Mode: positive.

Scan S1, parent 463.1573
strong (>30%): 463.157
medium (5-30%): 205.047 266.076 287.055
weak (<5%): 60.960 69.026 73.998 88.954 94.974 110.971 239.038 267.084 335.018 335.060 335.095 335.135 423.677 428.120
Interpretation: Likely formula C21H28O10 ([M+Na]+, ion C21H28NaO10+). Observed at 198 s.
Chance of each structure for C21H28O10 [M+Na]+: COc1cc(C(O)C(CO)Oc2c(OC)cc(C(O)C(O)CO)cc2OC)ccc1O, p=0.46 | not listed, p=0.54

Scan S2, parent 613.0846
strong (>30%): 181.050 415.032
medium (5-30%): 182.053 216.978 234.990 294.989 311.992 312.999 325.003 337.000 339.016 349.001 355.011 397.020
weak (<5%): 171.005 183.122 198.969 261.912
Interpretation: No annotation. Observed at 200 s.

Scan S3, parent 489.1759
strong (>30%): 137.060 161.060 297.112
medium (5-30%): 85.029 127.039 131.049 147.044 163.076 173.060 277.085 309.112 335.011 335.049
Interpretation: Peaks explained: 297.112 C18H17O4+, 161.060 C10H9O2+, 137.060 C8H9O2+. The ion is C25H29O10+. Observed at 216 s.

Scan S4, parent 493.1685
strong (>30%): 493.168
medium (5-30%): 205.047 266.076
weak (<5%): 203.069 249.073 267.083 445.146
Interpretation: Fragment formulas: 249.073 C11H14NaO5+, 205.047 C9H10NaO4+. Likely formula C22H30O11 ([M+Na]+, ion C22H30NaO11+). Observed at 212 s.
Chance of each structure for C22H30O11 [M+Na]+: COc1cc(C(O)C(CO)Oc2c(OC)cc(C(O)C(O)CO)cc2OC)cc(OC)c1O (in silico), p=0.18 | not listed, p=0.82

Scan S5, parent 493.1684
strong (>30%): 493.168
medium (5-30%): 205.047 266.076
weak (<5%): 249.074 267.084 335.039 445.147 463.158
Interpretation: Likely formula C22H30O11 ([M+Na]+, ion C22H30NaO11+). Observed at 212 s.
Chance of each structure for C22H30O11 [M+Na]+: COc1cc(C(O)C(CO)Oc2c(OC)cc(C(O)C(O)CO)cc2OC)cc(OC)c1O (in silico), p=0.18 | not listed, p=0.82

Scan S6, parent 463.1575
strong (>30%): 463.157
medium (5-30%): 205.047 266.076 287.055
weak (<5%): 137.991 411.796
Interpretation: Likely formula C21H28O10 ([M+Na]+, ion C21H28NaO10+). Likely class: Dibenzylbutane lignans. Observed at 216 s.
Chance of each structure for C21H28O10 [M+Na]+: COc1cc(C(O)C(CO)Oc2c(OC)cc(C(O)C(O)CO)cc2OC)ccc1O, p=0.46 | not listed, p=0.54

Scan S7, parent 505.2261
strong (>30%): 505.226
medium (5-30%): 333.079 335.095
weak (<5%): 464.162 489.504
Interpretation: Fragment formulas: 335.095 C11H20NaO10+, 333.079 C11H18NaO10+. The ion is C21H38NaO12+. Observed at 210 s.

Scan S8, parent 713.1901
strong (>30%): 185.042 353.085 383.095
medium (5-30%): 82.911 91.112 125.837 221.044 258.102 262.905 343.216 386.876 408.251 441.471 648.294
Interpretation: Assigned ions: 383.095 C15H20NaO10+, 353.085 C14H18NaO9+. Likely formula C29H38O19 ([M+Na]+, ion C29H38NaO19+). Likely class: Tannins. Observed at 198 s.

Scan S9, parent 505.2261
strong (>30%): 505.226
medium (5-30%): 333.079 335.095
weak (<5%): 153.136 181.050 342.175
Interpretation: The ion is C21H38NaO12+. Observed at 209 s.
Chance of each structure for C21H38O12 [M+Na]+: CC(C)(O)C1CCC(C)(OC2OC(COC3OCC(O)C(O)C3O)C(O)C(O)C2O)C(O)C1, p=0.28 | not listed, p=0.72

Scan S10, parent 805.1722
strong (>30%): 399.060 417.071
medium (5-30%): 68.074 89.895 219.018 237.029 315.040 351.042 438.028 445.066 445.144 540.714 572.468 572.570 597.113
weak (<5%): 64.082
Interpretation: Unknown. Observed at 200 s.

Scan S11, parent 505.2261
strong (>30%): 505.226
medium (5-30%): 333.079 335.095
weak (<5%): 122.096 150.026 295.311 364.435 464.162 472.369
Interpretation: The ion is C21H38NaO12+. Observed at 211 s.

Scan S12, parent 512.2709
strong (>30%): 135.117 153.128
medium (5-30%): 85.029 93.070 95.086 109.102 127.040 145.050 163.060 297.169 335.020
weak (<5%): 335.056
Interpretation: Fragments: 153.128 C10H17O+, 135.117 C10H15+, 93.070 C7H9+. Likely formula C22H38O12 ([M+NH4]+, ion C22H42NO12+). Likely class: Prenol lipids. Observed at 204 s.

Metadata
Organism: Euthamia graminifolia
Acquired on: Orbitrap Fusion
Sample: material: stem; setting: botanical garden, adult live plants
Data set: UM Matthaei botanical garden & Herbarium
